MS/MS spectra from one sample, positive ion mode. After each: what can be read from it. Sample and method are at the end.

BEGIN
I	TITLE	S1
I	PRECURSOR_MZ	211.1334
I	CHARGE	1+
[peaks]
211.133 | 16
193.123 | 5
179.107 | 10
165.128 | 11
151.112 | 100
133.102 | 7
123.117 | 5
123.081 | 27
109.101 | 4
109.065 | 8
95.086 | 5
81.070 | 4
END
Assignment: C12H19O3+; most likely C12H18O3 as [M+H]+. No structure assigned. Elutes at 8.7 min.
Ranked candidates for C12H18O3 [M+H]+: Jasmonic acid, CCC=CCC1C(=O)CCC1CC(=O)O, p=0.21 | CCCc1oc(CCC(=O)O)c(C)c1C (in silico), p=0.09 | not listed, p=0.70

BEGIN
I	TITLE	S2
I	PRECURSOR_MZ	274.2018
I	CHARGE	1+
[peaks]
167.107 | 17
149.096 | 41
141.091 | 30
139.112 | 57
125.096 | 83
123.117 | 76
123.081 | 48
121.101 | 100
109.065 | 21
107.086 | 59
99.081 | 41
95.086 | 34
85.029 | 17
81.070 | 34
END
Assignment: The ion is C14H28NO4+. Elutes at 8.7 min.

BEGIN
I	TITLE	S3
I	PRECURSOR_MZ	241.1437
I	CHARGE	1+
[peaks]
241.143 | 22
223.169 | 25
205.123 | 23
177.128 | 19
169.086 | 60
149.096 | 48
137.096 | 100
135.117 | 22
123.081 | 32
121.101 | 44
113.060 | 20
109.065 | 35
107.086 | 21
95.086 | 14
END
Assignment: The ion is C13H21O4+. Elutes at 8.6 min.

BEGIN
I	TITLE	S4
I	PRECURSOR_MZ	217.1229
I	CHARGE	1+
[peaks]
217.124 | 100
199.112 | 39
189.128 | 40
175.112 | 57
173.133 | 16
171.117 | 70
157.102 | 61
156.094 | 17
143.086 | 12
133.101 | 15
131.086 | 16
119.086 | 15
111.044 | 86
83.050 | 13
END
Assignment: The ion is C14H17O2+. Elutes at 9.0 min.

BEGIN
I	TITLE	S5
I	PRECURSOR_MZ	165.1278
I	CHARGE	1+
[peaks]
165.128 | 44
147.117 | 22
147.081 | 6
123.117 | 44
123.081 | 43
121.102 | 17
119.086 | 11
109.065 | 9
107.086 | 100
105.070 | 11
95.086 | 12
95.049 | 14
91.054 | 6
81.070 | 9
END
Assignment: The ion is C11H17O+. Elutes at 8.7 min.

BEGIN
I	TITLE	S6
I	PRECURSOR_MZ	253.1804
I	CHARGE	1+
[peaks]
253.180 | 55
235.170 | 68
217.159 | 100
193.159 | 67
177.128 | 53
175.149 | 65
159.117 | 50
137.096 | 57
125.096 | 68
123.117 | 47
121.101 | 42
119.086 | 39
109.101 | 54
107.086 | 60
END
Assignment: C15H25O3+; most likely C15H24O3 as [M+H]+. No structure assigned. Elutes at 8.8 min.

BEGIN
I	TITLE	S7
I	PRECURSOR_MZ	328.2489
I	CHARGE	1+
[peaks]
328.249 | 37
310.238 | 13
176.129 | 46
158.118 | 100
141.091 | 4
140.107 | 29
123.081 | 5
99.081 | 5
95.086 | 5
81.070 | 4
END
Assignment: C18H33NO4, [M+H]+: CC(C)CC1NC(=O)CCCCCCCC(C)OC(=O)CC1O or an isomer (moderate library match). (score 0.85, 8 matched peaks). Elutes at 8.9 min.

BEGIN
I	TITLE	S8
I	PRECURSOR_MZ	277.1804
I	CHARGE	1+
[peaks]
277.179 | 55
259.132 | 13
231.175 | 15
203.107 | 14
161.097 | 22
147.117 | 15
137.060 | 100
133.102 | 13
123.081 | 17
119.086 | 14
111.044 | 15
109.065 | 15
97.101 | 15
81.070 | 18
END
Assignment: The ion is C17H25O3+. Elutes at 8.9 min.

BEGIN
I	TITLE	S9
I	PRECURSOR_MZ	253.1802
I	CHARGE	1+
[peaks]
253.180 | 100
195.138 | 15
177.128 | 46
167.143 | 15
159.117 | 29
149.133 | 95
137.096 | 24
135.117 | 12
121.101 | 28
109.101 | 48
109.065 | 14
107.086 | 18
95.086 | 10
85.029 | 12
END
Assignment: C15H25O3+; most likely C15H24O3 as [M+H]+. No structure assigned. Elutes at 8.4 min.

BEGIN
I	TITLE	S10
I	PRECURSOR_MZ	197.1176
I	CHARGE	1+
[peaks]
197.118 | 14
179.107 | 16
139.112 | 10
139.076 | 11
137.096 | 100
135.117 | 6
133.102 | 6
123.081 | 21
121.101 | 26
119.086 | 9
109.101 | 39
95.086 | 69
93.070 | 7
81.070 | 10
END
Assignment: The ion is C11H17O3+. Elutes at 8.8 min.

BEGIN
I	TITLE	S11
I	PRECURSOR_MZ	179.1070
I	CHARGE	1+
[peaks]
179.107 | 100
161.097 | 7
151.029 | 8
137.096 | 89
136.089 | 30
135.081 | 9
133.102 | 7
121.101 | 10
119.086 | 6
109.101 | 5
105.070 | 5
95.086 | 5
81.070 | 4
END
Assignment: The ion is C11H15O2+. Class: Organooxygen compounds. Elutes at 9.0 min.

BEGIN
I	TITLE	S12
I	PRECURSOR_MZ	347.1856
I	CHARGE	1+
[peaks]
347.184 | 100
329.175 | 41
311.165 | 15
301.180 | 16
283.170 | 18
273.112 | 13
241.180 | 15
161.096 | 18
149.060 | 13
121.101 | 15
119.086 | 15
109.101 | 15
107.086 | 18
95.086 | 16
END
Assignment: The ion is C20H27O5+. Elutes at 8.5 min.

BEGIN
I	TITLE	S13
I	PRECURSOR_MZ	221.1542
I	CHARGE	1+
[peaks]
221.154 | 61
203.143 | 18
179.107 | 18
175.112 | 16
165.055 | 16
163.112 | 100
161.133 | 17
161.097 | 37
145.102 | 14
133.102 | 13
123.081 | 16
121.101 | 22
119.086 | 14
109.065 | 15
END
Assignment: The ion is C14H21O2+. Elutes at 9.0 min.

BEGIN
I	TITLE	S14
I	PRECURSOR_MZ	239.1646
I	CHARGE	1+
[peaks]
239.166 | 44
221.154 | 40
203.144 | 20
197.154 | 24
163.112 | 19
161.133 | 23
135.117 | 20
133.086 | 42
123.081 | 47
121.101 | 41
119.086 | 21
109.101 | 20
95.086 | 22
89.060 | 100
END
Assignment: C14H23O3+; most likely C14H22O3 as [M+H]+. No structure assigned. Elutes at 8.8 min.

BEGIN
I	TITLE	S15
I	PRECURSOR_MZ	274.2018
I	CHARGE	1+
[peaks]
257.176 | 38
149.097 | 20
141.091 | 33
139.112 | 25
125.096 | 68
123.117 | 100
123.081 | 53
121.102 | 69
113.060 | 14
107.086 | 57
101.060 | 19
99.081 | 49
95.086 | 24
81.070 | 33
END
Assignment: The ion is C14H28NO4+. Elutes at 8.6 min.

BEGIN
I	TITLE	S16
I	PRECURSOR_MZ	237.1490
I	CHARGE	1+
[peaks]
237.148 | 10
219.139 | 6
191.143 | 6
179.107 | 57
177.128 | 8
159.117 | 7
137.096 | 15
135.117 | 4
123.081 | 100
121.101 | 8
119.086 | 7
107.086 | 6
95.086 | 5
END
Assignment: The ion is C14H21O3+. Elutes at 8.5 min.
Ranked candidates for C14H20O3 [M+H]+: CC(=O)C=C(C)C12OOC(C=C1C)CC2(C)C, p=0.19 | CC(=O)C=C(C)C12OC1(C)C1OC1CC2(C)C, p=0.05 | not listed, p=0.76

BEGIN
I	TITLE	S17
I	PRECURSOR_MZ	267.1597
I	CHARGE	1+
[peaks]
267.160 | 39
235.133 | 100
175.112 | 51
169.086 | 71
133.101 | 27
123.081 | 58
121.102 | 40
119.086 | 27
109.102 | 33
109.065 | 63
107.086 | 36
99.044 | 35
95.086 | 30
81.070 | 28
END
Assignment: The ion is C15H23O4+. Elutes at 8.7 min.

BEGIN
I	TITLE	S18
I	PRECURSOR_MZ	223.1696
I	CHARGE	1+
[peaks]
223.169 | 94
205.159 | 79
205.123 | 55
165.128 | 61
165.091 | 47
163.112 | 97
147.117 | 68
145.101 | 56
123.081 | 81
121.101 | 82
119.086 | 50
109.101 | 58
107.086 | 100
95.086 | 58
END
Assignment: The ion is C14H23O2+. Elutes at 8.5 min.

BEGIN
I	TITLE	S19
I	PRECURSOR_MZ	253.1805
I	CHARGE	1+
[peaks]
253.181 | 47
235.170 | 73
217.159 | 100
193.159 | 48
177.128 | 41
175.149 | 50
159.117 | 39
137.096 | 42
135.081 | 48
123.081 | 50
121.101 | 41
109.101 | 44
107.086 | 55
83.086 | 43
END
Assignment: The ion is C15H25O3+. Elutes at 9.0 min.

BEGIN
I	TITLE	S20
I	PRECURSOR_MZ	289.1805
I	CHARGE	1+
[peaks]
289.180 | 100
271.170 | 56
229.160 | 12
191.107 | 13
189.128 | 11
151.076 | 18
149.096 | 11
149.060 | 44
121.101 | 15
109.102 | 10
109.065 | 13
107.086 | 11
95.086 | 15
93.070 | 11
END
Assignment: The ion is C18H25O3+. Elutes at 9.0 min.

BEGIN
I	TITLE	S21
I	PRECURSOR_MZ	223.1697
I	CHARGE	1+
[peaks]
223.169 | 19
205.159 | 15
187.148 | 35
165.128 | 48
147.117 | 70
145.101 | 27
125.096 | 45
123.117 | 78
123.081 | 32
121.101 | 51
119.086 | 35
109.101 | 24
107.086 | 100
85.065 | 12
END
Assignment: The ion is C14H23O2+. Elutes at 8.4 min.

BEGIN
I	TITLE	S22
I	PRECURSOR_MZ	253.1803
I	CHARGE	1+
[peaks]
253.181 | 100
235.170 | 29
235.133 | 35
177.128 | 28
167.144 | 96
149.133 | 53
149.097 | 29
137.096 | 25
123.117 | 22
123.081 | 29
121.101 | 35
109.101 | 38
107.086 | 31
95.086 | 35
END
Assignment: The ion is C15H25O3+. Elutes at 8.7 min.

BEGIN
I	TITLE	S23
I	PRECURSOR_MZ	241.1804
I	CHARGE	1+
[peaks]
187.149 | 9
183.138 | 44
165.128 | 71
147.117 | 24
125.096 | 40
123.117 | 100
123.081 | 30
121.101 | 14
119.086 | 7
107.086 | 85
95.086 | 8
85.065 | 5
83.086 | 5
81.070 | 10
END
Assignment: The ion is C14H25O3+. Elutes at 8.7 min.

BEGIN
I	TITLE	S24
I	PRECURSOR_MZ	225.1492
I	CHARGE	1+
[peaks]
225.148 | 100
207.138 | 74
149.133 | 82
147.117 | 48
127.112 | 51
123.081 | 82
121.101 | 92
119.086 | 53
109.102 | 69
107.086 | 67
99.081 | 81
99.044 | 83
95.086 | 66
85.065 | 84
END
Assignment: C13H21O3+; most likely C13H20O3 as [M+H]+. No structure assigned. Elutes at 9.1 min.

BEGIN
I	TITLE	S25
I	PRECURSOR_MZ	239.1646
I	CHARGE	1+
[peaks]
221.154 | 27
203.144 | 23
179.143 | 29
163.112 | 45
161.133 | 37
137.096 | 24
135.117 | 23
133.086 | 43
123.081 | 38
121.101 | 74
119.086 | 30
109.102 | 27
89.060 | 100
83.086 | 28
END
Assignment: C14H23O3+; most likely C14H22O3 as [M+H]+. No structure assigned. Elutes at 8.9 min.

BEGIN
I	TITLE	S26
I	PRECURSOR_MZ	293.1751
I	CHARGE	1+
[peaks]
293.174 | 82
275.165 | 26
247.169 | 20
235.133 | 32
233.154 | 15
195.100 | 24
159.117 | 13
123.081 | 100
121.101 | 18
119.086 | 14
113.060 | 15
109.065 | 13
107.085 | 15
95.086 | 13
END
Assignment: The ion is C17H25O4+. Elutes at 8.8 min.

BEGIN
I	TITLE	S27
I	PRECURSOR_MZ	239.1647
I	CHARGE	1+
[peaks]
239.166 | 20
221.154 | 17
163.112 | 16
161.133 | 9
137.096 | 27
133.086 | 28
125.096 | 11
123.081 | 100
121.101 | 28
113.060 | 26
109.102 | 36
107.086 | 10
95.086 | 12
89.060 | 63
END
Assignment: The ion is C14H23O3+. Elutes at 9.0 min.

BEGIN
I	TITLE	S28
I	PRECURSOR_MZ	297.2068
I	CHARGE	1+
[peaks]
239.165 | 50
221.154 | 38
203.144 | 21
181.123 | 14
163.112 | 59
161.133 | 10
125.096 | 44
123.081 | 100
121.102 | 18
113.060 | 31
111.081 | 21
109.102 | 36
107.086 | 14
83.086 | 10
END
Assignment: Ion formula probably C17H29O4+. Elutes at 9.0 min.

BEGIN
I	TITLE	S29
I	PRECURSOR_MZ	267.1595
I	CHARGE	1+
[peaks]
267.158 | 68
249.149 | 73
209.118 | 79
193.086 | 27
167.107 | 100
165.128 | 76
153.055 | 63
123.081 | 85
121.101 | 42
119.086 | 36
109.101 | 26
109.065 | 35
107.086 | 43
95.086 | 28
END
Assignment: The ion is C15H23O4+. Elutes at 8.5 min.

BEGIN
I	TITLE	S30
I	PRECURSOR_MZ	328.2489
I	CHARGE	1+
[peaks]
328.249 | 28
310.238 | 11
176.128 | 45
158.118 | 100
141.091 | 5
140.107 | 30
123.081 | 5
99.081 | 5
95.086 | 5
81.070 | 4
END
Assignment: Level 3: C18H33NO4 | [M+H]+ | N1C(=O)CCCCCCCC(C)OC(=O)CC(O)C1CC(C)C or isomer. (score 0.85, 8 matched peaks). Elutes at 8.8 min.

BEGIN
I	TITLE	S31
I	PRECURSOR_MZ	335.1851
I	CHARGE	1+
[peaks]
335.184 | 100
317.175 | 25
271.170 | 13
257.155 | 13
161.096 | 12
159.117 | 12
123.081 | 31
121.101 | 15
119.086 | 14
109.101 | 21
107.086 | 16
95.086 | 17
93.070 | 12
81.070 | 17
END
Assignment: The ion is C19H27O5+. Elutes at 8.9 min.

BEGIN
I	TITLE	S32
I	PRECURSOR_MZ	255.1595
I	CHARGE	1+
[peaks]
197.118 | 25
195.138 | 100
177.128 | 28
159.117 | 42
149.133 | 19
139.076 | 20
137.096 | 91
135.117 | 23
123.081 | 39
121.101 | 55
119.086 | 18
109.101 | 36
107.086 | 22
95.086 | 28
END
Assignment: The ion is C14H23O4+. Elutes at 8.5 min.

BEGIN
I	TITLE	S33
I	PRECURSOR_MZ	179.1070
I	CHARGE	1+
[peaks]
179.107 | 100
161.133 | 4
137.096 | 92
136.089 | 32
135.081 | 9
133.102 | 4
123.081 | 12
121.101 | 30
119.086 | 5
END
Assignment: The ion is C11H15O2+. Class: Organooxygen compounds. Elutes at 8.7 min.

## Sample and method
Source given for the study: environmental samples
Acquired on: Q Exactive
Run details: material: coastal water dissolved organic matter (PPL extract)
Project: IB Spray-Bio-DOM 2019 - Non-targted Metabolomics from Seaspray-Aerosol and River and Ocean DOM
